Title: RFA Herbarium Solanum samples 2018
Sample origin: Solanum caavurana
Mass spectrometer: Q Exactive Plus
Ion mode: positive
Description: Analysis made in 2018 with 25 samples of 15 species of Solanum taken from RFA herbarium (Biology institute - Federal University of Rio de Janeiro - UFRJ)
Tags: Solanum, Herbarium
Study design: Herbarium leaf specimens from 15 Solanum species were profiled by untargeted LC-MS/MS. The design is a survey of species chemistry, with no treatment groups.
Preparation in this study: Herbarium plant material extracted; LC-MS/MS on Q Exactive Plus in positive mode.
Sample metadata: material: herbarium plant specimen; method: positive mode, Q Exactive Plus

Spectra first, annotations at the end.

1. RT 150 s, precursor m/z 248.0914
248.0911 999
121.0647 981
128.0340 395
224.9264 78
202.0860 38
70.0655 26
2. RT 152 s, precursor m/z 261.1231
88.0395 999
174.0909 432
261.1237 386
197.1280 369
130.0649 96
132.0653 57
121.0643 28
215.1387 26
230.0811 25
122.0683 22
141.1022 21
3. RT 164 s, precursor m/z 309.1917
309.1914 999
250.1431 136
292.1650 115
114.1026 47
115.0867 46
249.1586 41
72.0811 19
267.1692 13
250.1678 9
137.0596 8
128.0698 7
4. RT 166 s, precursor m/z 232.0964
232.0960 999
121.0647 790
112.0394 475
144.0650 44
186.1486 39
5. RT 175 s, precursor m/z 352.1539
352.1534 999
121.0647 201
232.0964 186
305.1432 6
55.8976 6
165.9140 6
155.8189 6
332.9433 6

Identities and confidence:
1 (248.0914): Ion formula probably C13H14NO4+.
2 (261.1231): Assigned ions: 174.0909 C11H12NO+, 88.0395 C3H6NO2+. The ion is C14H17N2O3+.
3 (309.1917): Likely formula C15H24N4O3 ([M+H]+, ion C15H25N4O3+).
Candidates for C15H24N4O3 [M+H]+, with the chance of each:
COc1cc(CCC(=O)NCCCCNC(=N)N)ccc1O (in silico), p=13%
COc1ccc(CCC(=O)NCCCCNC(=N)N)cc1O (in silico), p=7%
none of these, p=80%
4 (232.0964): The ion is C13H14NO3+.
5 (352.1539): The ion is C21H22NO4+.
